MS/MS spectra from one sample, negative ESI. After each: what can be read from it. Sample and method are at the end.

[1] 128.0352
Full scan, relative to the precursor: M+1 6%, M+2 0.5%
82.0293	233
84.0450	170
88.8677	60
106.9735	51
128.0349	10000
Composition C5H6NO3-; not identified further. Observed at 168 s. Energy setting: 35.
Peak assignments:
m/z 82.0293 C4H4NO-
m/z 84.0450 C4H6NO-
m/z 128.0349 precursor

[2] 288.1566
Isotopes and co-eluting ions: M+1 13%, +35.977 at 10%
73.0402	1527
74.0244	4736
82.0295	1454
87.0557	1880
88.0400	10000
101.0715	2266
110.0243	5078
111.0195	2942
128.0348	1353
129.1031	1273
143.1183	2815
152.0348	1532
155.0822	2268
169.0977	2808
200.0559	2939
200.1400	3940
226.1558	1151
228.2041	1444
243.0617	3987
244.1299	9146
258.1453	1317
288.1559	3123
Likely formula C12H23N3O5 ([M-H]-, ion C12H22N3O5-). Observed at 169 s. Energy setting: 35.
Peak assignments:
m/z 73.0402 C2H5N2O-
m/z 74.0244 C2H4NO2-
m/z 82.0295 C4H4NO-
m/z 87.0557 C3H7N2O-
m/z 88.0400 C3H6NO2-
m/z 101.0715 C4H9N2O-
m/z 110.0243 C5H4NO2-
m/z 111.0195 C4H3N2O2-
m/z 128.0348 C5H6NO3-
m/z 129.1031 C6H13N2O-
m/z 143.1183 C7H15N2O-
m/z 152.0348 C7H6NO3-
m/z 155.0822 C7H11N2O2-
m/z 169.0977 C8H13N2O2-
m/z 200.0559 C8H10NO5-
m/z 200.1400 C9H18N3O2-
m/z 226.1558 C11H20N3O2-
m/z 244.1299 C10H18N3O4-
m/z 258.1453 C11H20N3O4-
m/z 288.1559 precursor

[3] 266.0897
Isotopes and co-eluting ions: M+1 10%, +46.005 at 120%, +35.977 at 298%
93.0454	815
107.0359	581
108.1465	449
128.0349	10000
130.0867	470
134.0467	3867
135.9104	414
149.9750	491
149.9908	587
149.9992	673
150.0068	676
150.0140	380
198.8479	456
Likely formula C10H13N5O4 ([M-H]-, ion C10H12N5O4-). Observed at 166 s. Energy setting: 35.
Peak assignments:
m/z 93.0454 C5H5N2-
m/z 107.0359 C4H3N4-
m/z 128.0349 C5H6NO3-
m/z 134.0467 C5H4N5-
Candidates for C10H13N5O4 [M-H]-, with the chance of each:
Adenosine, Nc1ncnc2c1ncn2C1OC(CO)C(O)C1O: 0.19
other: 0.81

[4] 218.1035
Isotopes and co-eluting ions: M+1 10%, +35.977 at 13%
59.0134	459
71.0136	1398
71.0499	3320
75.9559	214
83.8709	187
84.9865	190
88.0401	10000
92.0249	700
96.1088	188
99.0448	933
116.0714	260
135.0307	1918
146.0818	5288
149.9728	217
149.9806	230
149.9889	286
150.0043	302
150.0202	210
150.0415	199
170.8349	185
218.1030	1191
Composition C9H16NO5-; not identified further. Observed at 164 s. Energy setting: 35.
Peak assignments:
m/z 59.0134 C2H3O2-
m/z 71.0136 C3H3O2-
m/z 71.0499 C4H7O-
m/z 88.0401 C3H6NO2-
m/z 99.0448 C5H7O2-
m/z 146.0818 C6H12NO3-
m/z 218.1030 precursor

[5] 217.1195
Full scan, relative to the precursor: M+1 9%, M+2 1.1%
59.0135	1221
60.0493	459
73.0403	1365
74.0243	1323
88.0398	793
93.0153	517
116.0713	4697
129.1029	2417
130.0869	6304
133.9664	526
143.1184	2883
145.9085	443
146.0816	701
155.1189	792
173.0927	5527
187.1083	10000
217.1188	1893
Composition C9H17N2O4-; not identified further. Class: Carboxylic acids and derivatives. Observed at 169 s. Energy setting: 35.
Peak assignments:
m/z 59.0135 C2H3O2-
m/z 73.0403 C2H5N2O-
m/z 74.0243 C2H4NO2-
m/z 88.0398 C3H6NO2-
m/z 116.0713 C5H10NO2-
m/z 129.1029 C6H13N2O-
m/z 130.0869 C6H12NO2-
m/z 143.1184 C7H15N2O-
m/z 146.0816 C6H12NO3-
m/z 155.1189 C8H15N2O-
m/z 173.0927 C7H13N2O3-
m/z 187.1083 C8H15N2O3-
m/z 217.1188 precursor

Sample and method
Species: Vibrio cholerae
Mass spectrometer: Thermo Fusion Orbitrap
Method: hilic neg
Material: bacterial cells
Strain: N16961 background
Project: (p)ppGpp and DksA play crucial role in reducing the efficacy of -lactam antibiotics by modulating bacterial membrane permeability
